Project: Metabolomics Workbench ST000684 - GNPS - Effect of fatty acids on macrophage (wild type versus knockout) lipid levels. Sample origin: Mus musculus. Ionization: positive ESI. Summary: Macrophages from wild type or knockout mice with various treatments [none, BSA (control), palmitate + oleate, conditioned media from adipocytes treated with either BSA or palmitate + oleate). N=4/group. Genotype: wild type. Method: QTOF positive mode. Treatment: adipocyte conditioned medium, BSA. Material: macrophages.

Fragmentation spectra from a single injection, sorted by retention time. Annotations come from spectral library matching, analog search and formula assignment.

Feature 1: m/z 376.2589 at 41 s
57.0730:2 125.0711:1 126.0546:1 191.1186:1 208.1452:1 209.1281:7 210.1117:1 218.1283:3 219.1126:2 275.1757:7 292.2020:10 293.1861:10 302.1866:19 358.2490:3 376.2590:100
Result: Ion formula C21H34N3O3+; adduct and structure open. Likely class: Benzene and substituted derivatives. Confidence 0.94.

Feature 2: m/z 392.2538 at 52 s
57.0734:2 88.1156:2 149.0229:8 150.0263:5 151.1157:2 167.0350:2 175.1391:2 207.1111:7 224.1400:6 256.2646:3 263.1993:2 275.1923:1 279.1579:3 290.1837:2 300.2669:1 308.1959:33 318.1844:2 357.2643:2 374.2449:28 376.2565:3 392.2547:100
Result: Ion C21H34N3O4+, likely [M+H]+ of C21H33N3O4; structure open. Confidence 0.93.
Ranked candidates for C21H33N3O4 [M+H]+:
CC(C)(C)C(=O)Nc1cc(NC(=O)C(C)(C)C)c(O)c(NC(=O)C(C)(C)C)c1 (in silico) (0.12)
something else (0.88)

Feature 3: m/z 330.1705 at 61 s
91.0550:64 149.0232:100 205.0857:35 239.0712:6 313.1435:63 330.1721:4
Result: Main product ions: 313.1435 C19H21O4+, 149.0232 C8H5O3+, 91.0550 C7H7+. [M+NH4]+ of C19H20O4: Benzyl butyl phthalate, CCCCOC(=O)c1ccccc1C(=O)OCc1ccccc1, or an isomer much like it. Likely class: Benzene and substituted derivatives. Confidence 0.99.
Ranked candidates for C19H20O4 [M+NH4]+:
Benzyl butyl phthalate, CCCCOC(=O)c1ccccc1C(=O)OCc1ccccc1 (0.99)
something else (0.01)

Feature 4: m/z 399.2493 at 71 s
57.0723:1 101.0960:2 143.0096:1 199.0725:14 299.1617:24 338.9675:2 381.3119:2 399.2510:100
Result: Assigned ions: 299.1617 C12H28O6P+, 199.0725 C6H16O5P+, 101.0960 C6H13O+. Neutral formula C18H39O7P ([M+H]+); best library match Tri(butoxyethyl)phosphate, SMILES CCCCOCCOP(=O)(OCCOCCCC)OCCOCCCC. Alternative with the same formula: CCCCOC(C)OP(=O)(OC(C)OCCCC)OC(C)OCCCC. Compound class: Organic acids and derivatives > Organic phosphoric acids and derivatives.

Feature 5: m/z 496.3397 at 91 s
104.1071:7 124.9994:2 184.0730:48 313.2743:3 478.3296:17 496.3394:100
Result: lysophosphatidylcholine; LPC 16:0; C24H50NO7P; [M+H]+.

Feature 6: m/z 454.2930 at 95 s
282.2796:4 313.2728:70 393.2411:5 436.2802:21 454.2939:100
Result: Peaks explained: 436.2802 C21H43NO6P+, 393.2411 C19H38O6P+, 313.2728 C19H37O3+. Level 3: LPE 16:0 | C21H44NO7P | [M+H]+. The spectrum gives chain length, not branching or attachment site.

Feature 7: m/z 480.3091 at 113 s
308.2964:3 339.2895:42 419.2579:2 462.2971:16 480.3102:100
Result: Peaks explained: 462.2971 C23H45NO6P+, 339.2895 C21H39O3+. Fragments are those of a lysophosphatidylethanolamine. Mass fits LPE 18:1, C23H46NO7P, as [M+H]+.

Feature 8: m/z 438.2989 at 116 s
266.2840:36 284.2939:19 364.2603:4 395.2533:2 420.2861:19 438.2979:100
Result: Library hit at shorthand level: LPE O-16:1 | C21H44NO6P | [M+H]+. (ether lysophosphatidylethanolamine)

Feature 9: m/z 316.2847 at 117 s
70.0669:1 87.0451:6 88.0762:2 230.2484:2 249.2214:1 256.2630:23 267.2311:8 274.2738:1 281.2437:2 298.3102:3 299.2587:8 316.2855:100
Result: Peaks explained: 299.2587 C18H35O3+, 256.2630 C16H34NO+. Ion formula C18H38NO3+; adduct and structure open. Confidence 1.00.
Ranked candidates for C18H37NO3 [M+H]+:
2-[dodecyl(2-hydroxyethyl)amino]ethyl acetate, CCCCCCCCCCCCN(CCO)CCOC(C)=O (0.26)
something else (0.74)

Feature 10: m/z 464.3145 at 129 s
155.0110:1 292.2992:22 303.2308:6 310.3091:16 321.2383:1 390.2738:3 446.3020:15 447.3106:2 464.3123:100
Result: Lipid LPE O-18:2 (C23H46NO6P, [M+H]+); chains and positions are not fixed. Confidence 0.93.

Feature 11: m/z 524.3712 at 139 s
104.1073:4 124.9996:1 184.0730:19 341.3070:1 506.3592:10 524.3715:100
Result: Fragments are those of a lysophosphatidylcholine. Mass fits LPC 18:0, C26H54NO7P, as [M+H]+. The spectrum gives chain length, not branching or attachment site.

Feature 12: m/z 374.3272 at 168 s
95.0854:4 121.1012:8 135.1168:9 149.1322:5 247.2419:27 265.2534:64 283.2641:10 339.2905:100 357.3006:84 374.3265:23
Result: Lipid MG 18:1 (C21H40O4, [M+NH4]+); chains and positions are not fixed. Confidence 0.91.

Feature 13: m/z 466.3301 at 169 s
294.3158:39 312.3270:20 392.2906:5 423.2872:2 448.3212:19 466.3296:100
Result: Ion C23H49NO6P+, likely [M+H]+ of C23H48NO6P; structure open. Likely class: Glycerophospholipids. Confidence 0.98.

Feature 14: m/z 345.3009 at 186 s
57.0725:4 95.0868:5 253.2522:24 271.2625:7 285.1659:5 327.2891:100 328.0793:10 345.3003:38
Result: Ion formula C20H41O4+; adduct and structure open. Likely class: Glycerolipids. Confidence 1.00.

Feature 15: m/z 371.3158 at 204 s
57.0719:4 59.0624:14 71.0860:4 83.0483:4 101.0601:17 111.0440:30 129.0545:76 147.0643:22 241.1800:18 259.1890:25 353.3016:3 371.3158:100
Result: Ion formula C22H43O4+; adduct and structure open. Likely class: Fatty Acyls. Confidence 1.00.

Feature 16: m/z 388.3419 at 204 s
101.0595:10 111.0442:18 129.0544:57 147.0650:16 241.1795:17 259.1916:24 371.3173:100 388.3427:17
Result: Fragment formulas: 371.3173 C22H43O4+, 259.1916 C14H27O4+, 147.0650 C6H11O4+, 129.0544 C6H9O3+, 111.0442 C6H7O2+, 101.0595 C5H9O2+. Ion formula C22H46NO4+; adduct and structure open. Likely class: Fatty Acyls. Confidence 1.00.

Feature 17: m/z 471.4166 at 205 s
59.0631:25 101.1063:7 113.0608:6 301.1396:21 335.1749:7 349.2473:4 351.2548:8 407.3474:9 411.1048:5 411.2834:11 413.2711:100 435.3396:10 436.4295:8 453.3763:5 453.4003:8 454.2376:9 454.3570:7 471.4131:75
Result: Unknown.

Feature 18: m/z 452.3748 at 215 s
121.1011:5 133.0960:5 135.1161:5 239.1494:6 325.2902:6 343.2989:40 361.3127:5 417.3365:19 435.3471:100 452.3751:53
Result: Lipid MG 24:4 (C27H46O4, [M+NH4]+); chains and positions are not fixed. Confidence 0.91.

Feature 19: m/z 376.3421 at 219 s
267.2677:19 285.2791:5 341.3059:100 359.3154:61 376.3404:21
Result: Main product ions: 359.3154 C21H43O4+, 341.3059 C21H41O3+, 285.2791 C18H37O2+, 267.2677 C18H35O+. Ion C21H46NO4+, likely [M+NH4]+ of C21H42O4; structure open. Likely class: Glycerolipids. Confidence 1.00.

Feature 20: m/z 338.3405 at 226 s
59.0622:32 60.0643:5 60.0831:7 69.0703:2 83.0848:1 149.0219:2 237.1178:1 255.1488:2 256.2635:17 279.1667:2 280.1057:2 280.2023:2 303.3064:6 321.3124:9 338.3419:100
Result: No confident match or formula.
